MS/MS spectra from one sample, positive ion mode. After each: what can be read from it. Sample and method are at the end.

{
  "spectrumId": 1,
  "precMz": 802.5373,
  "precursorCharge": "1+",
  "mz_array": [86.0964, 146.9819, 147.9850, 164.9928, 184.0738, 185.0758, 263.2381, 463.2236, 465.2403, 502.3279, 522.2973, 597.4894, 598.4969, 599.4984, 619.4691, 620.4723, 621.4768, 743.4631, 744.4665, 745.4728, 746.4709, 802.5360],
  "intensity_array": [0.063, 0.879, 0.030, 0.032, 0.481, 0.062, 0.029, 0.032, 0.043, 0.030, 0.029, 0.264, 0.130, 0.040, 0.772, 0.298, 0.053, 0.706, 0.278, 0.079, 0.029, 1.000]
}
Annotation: Ion C44H78NNaO8P+, likely [M+Na]+ of C44H78NO8P; structure open. Class: Glycerophospholipids. Confidence 0.91. It comes off at 790 s.
Peak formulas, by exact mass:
- 802.5360 C44H78NNaO8P+ precursor
- 743.4631 C41H69NaO8P+ loss of C3H9N
- 597.4894 C39H65O4+
- 465.2403 C25H38O6P+
- 146.9819 C2H5NaO4P+
- 86.0964 C5H12N+

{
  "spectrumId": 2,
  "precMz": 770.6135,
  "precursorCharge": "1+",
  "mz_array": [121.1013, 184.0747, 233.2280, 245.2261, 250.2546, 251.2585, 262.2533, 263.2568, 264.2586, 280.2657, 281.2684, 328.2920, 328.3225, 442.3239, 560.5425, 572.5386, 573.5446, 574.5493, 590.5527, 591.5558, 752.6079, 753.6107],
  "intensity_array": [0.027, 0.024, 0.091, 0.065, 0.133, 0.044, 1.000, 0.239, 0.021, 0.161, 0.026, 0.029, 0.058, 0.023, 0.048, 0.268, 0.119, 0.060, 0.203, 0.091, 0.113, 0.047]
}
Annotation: [M+H]+ of HexCer 38:2;O3, C44H83NO9. Confidence 0.99. It comes off at 661 s.
Peak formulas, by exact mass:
- 590.5527 C38H72NO3+ loss of C6H12O6
- 262.2533 C18H32N+
- 245.2261 C18H29+

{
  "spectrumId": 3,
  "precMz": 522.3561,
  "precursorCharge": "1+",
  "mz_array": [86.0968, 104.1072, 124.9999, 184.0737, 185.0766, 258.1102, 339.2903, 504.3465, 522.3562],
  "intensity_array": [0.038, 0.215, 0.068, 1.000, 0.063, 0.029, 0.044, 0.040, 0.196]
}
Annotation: lysophosphatidylcholine; LPC 18:1; C26H52NO7P; [M+H]+. It comes off at 431 s.
Peak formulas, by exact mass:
- 522.3562 C26H53NO7P+ precursor
- 504.3465 C26H51NO6P+ loss of H2O
- 339.2903 C21H39O3+ loss of C5H14NO4P
- 184.0737 C5H15NO4P+
- 124.9999 C2H6O4P+
- 104.1072 C5H14NO+

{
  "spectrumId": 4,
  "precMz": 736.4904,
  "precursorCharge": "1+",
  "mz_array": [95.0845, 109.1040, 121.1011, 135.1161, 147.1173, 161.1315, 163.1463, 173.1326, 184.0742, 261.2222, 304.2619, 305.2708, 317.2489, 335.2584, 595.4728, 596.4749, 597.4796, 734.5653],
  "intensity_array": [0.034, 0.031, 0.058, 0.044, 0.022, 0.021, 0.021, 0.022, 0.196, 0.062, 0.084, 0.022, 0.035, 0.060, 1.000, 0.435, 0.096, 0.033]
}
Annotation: Composition C41H71NO8P+; not identified further. Class: Glycerophospholipids. Confidence 1.00. It comes off at 582 s.
Peak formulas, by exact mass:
- 595.4728 C39H63O4+ loss of C2H8NO4P
- 335.2584 C21H35O3+
- 261.2222 C18H29O+
- 184.0742 C5H15NO4P+
- 135.1161 C10H15+
- 121.1011 C9H13+

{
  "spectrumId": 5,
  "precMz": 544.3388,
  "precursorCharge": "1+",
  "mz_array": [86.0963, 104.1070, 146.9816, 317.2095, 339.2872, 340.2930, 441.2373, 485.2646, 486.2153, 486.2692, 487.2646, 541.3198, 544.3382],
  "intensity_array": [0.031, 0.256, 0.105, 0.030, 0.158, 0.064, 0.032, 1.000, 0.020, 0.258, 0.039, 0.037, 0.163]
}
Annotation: Ion C26H52NNaO7P+, likely [M+Na]+ of C26H52NO7P; structure open. Class: Glycerophospholipids. Confidence 0.99. It comes off at 431 s.
Peak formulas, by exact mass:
- 544.3382 C26H52NNaO7P+ precursor
- 485.2646 C23H43NaO7P+ loss of C3H9N
- 339.2872 C19H40NaO3+
- 146.9816 C2H5NaO4P+
- 104.1070 C5H14NO+

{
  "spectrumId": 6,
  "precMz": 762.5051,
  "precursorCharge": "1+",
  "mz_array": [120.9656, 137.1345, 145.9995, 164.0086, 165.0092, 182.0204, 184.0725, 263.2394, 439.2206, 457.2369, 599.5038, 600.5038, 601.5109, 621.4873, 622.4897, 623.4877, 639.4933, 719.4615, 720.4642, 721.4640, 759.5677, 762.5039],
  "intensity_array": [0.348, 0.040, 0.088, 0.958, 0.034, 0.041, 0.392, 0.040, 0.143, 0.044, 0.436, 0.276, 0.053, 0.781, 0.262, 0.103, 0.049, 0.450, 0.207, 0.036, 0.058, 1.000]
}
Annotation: Composition C41H74NNaO8P+; not identified further. Confidence 0.95. It comes off at 651 s.
Peak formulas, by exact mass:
- 762.5039 C41H74NNaO8P+ precursor
- 719.4615 C39H69NaO8P+ loss of C2H5N
- 599.5038 C39H67O4+ loss of C2H7NNaO4P
- 164.0086 C2H8NNaO4P+
- 145.9995 C4H5NO3P+

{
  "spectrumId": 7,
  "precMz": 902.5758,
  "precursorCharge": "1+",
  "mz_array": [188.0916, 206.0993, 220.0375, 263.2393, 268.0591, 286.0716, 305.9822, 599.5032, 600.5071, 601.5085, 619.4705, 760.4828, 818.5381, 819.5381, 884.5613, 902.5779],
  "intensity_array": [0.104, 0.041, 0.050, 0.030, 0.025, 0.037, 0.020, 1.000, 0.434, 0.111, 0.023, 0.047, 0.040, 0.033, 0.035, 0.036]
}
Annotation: Ion C47H85NO13P+, likely [M+H]+ of C47H84NO13P; structure open. Class: Glycerophospholipids. Confidence 0.97. It comes off at 608 s.
Peak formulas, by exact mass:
- 902.5779 C47H85NO13P+ precursor
- 599.5032 C39H67O4+
- 220.0375 C7H11NO5P+
- 188.0916 C8H14NO4+
Possible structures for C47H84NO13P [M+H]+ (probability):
- CCCCCC=CCC=CCCCCCCCC(=O)OCC(COP(=O)(O)OCCNCC1(O)OCC(O)C(O)C1O)OC(=O)CCCCCCCC=CCC=CCCCCC (in silico) (0.22)
- not listed (0.78)

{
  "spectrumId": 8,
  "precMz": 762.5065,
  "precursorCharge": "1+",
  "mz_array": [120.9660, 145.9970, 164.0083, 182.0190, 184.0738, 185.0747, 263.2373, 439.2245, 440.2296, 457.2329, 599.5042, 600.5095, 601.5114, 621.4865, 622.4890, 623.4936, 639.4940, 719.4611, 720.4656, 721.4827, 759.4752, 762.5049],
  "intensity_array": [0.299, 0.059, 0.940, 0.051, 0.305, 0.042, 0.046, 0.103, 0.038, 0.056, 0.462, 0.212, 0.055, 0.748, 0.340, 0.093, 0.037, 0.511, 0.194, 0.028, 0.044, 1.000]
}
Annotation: Composition C41H74NNaO8P+; not identified further. Class: Glycerophospholipids. Confidence 0.95. It comes off at 785 s.
Peak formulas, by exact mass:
- 762.5049 C41H74NNaO8P+ precursor
- 719.4611 C39H69NaO8P+ loss of C2H5N
- 599.5042 C39H67O4+ loss of C2H7NNaO4P
- 457.2329 C21H39NaO7P+
- 439.2245 C23H36O6P+
- 263.2373 C18H31O+
- 182.0190 C2H10NNaO5P+
- 164.0083 C2H8NNaO4P+
- 145.9970 C2H6NNaO3P+

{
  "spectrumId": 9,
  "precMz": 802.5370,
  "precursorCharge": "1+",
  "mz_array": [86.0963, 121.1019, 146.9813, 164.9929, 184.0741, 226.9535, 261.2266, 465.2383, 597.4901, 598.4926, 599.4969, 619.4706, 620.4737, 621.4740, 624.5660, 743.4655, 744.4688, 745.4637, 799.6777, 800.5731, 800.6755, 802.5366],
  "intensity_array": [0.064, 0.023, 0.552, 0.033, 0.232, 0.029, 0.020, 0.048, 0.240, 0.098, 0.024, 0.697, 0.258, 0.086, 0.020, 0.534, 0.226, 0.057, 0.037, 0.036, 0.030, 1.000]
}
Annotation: [M+Na]+ of PC 36:5, C44H78NO8P. Confidence 0.98. It comes off at 785 s.
Peak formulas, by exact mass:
- 802.5366 C44H78NNaO8P+ precursor
- 465.2383 C23H39NaO6P+
- 164.9929 C2H7NaO5P+
- 146.9813 C2H5NaO4P+
- 86.0963 C5H12N+

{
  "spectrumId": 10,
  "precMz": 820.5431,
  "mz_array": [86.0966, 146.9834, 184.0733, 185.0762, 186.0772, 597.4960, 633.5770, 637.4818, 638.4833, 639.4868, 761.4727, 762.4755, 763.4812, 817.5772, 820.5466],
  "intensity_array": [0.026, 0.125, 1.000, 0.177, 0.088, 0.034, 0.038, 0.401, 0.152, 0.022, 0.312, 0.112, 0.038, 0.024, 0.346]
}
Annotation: Unknown. It comes off at 554 s.

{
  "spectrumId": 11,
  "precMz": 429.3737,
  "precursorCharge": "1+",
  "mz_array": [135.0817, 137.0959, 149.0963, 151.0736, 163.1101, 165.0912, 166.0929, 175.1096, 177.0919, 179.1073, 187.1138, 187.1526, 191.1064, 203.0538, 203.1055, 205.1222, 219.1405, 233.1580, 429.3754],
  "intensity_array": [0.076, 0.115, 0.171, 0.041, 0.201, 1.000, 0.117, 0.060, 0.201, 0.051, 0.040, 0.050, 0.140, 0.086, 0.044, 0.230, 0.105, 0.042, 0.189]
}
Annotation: Composition C29H49O2+; not identified further. Class: Prenol lipids. Confidence 0.98. It comes off at 631 s.
Peak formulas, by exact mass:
- 429.3754 C29H49O2+ precursor
- 205.1222 C13H17O2+
- 191.1064 C12H15O2+
- 179.1073 C11H15O2+
- 177.0919 C11H13O2+
- 165.0912 C10H13O2+
- 149.0963 C10H13O+
- 137.0959 C9H13O+
Possible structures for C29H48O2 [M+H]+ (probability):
- Cc1c(C)c2c(c(C)c1O)CCC(C)(C=CCC(C)CCCC(C)CCCC(C)C)O2 (0.26)
- not listed (0.74)

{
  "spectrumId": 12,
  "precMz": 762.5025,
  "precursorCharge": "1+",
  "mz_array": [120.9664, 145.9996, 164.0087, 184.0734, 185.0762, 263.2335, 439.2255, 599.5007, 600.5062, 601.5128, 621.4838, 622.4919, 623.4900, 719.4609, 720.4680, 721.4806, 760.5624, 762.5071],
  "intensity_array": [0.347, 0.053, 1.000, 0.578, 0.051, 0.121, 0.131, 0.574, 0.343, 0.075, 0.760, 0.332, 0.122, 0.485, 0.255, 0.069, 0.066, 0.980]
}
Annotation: Composition C41H74NNaO8P+; not identified further. Class: Glycerophospholipids. Confidence 0.95. It comes off at 650 s.
Peak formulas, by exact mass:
- 762.5071 C41H74NNaO8P+ precursor
- 719.4609 C39H69NaO8P+ loss of C2H5N
- 599.5007 C37H68NaO4+ loss of C4H6NO4P
- 439.2255 C23H36O6P+
- 164.0087 C2H8NNaO4P+
- 145.9996 C4H5NO3P+

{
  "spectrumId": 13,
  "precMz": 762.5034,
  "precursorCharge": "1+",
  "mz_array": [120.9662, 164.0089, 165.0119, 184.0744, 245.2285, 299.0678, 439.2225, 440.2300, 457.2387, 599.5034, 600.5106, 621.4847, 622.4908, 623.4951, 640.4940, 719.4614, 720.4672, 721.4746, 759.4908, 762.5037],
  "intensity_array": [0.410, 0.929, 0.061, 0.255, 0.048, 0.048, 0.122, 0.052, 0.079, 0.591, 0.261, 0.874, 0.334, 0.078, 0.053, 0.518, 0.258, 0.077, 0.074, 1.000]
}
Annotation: Composition C41H74NNaO8P+; not identified further. Class: Glycerophospholipids. Confidence 0.95. It comes off at 784 s.
Peak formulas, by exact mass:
- 762.5037 C41H74NNaO8P+ precursor
- 719.4614 C39H69NaO8P+ loss of C2H5N
- 640.4940 C40H66NO5+ loss of CH8NaO3P
- 621.4847 C39H66NaO4+ loss of C2H8NO4P
- 599.5034 C39H67O4+ loss of C2H7NNaO4P
- 439.2225 C21H37NaO6P+
- 184.0744 C5H15NO4P+
- 164.0089 C2H8NNaO4P+

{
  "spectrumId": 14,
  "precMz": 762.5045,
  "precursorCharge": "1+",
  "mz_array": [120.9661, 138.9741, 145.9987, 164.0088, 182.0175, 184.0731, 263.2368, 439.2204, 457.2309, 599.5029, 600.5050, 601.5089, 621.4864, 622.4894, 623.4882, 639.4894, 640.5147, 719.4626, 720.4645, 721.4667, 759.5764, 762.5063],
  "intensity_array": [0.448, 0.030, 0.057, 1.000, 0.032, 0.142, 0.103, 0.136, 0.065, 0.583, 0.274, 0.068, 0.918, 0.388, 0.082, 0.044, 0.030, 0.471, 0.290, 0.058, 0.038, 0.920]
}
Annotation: Composition C41H74NNaO8P+; not identified further. Class: Glycerophospholipids. Confidence 0.95. It comes off at 654 s.
Peak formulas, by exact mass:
- 762.5063 C41H74NNaO8P+ precursor
- 719.4626 C39H69NaO8P+ loss of C2H5N
- 639.4894 C39H69NaO3P+ loss of C2H5NO5
- 263.2368 C18H31O+
- 164.0088 C2H8NNaO4P+
- 145.9987 C2H6NNaO3P+

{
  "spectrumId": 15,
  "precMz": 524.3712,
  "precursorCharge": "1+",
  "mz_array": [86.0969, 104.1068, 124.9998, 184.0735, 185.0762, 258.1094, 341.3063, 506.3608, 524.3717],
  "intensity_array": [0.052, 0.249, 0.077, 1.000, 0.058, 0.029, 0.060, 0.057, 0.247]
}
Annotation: LPC 18:0, C26H54NO7P, [M+H]+; lysophosphatidylcholine by its class-specific fragments. It comes off at 459 s.
Peak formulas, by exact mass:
- 524.3717 C26H55NO7P+ precursor
- 506.3608 C26H53NO6P+ loss of H2O
- 341.3063 C21H41O3+ loss of C5H14NO4P
- 184.0735 C5H15NO4P+
- 124.9998 C2H6O4P+
- 104.1068 C5H14NO+
- 86.0969 C5H12N+

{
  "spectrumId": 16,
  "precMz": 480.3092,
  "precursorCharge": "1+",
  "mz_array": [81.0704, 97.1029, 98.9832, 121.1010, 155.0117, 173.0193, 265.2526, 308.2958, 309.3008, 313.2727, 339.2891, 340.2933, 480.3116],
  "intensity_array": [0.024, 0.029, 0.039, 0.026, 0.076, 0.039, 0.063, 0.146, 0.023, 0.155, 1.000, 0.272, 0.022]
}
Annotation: [M+H]+ of LPE 18:1, C23H46NO7P (rule-based lipid annotation). It comes off at 426 s.
Peak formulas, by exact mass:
- 480.3116 C23H47NO7P+ precursor
- 339.2891 C21H39O3+ loss of C2H8NO4P
- 308.2958 C20H38NO+ loss of C3H9O6P
- 265.2526 C18H33O+

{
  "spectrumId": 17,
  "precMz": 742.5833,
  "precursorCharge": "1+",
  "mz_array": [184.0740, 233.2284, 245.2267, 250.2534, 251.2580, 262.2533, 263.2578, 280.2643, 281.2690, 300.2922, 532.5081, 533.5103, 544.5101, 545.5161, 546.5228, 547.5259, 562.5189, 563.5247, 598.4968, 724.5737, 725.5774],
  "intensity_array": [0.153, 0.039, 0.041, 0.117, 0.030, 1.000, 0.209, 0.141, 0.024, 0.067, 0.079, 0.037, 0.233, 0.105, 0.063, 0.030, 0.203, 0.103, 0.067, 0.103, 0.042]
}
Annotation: Ion C42H80NO9+, likely [M+H]+ of C42H79NO9; structure open. Confidence 0.99. It comes off at 626 s.
Peak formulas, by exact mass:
- 724.5737 C42H78NO8+ loss of H2O
- 562.5189 C36H68NO3+ loss of C6H12O6
- 544.5101 C36H66NO2+ loss of C6H14O7
- 532.5081 C35H66NO2+
- 280.2643 C18H34NO+
- 262.2533 C18H32N+
- 250.2534 C17H32N+
- 245.2267 C18H29+
- 184.0740 C9H12O4+•

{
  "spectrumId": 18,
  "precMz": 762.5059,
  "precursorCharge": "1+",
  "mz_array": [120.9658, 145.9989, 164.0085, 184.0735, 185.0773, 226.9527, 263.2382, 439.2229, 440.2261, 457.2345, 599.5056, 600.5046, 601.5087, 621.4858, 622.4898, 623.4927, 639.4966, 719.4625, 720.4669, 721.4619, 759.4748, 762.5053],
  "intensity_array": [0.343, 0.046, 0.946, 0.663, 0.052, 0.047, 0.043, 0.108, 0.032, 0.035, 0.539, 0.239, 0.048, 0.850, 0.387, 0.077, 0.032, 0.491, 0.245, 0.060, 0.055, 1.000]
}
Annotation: Composition C41H74NNaO8P+; not identified further. Class: Glycerophospholipids. Confidence 0.95. It comes off at 786 s.
Peak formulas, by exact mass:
- 762.5053 C41H74NNaO8P+ precursor
- 719.4625 C39H69NaO8P+ loss of C2H5N
- 621.4858 C39H66NaO4+ loss of C2H8NO4P
- 599.5056 C39H67O4+ loss of C2H7NNaO4P
- 439.2229 C21H37NaO6P+
- 164.0085 C2H8NNaO4P+

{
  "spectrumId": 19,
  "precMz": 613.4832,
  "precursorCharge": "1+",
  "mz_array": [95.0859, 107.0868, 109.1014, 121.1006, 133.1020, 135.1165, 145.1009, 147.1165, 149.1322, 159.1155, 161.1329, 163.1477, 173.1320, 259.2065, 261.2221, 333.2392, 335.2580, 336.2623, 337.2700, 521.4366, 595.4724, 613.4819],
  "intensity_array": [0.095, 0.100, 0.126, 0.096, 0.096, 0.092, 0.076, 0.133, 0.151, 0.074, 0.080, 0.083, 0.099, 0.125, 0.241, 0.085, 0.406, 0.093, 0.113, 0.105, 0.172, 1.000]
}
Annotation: Ion C39H65O5+, likely [M+H]+ of C39H64O5; structure open. Class: Glycerolipids. Confidence 0.97. It comes off at 574 s.
Peak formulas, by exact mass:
- 613.4819 C39H65O5+ precursor
- 595.4724 C39H63O4+ loss of H2O
- 521.4366 C36H57O2+ loss of C3H8O3
- 335.2580 C21H35O3+
- 261.2221 C18H29O+
- 259.2065 C18H27O+
- 173.1320 C13H17+
- 163.1477 C12H19+
- 161.1329 C12H17+
- 149.1322 C11H17+
- 147.1165 C11H15+
- 145.1009 C11H13+
- 135.1165 C10H15+
- 133.1020 C10H13+
- 121.1006 C9H13+
- 109.1014 C8H13+
- 95.0859 C7H11+

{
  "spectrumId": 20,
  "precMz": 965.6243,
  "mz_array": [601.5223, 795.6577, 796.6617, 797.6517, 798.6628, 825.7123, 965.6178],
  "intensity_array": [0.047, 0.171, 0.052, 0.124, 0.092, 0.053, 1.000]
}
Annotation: No annotation. It comes off at 639 s.

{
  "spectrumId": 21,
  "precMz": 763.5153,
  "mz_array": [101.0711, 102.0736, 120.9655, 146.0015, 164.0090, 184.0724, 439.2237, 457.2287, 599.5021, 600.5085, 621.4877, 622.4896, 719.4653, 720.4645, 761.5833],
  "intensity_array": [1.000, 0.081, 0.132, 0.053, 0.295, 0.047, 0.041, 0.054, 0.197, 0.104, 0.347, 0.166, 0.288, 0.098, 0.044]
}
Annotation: Unassigned. It comes off at 703 s.

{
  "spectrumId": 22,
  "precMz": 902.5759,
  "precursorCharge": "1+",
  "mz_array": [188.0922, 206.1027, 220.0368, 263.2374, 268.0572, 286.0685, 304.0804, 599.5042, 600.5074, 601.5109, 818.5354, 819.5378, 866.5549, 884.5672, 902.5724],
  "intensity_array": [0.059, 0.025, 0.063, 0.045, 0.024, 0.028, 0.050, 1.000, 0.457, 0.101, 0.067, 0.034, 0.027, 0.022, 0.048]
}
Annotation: Composition C47H85NO13P+; not identified further. Confidence 0.98. It comes off at 610 s.
Peak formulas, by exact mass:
- 902.5724 C47H85NO13P+ precursor
- 818.5354 C46H77NO9P+ loss of CH8O4
- 599.5042 C39H67O4+
- 304.0804 C8H19NO9P+
- 263.2374 C18H31O+
- 220.0368 C7H11NO5P+
- 188.0922 C8H14NO4+

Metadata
Source given for the study: food metagenome
Instrument: maXis
Study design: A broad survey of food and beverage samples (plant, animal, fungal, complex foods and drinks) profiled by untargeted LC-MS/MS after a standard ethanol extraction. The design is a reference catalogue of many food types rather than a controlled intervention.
Setting: solid material, frozen
Extract: ethanol-water (19:1)
Material: Nutritional_drink_mix_or_meal_replacement_powder_NFS
Food category: food_source_plant
Method: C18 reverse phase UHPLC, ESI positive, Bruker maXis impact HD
Dataset: GFOP - Food - Beverage - Data set 1
Repository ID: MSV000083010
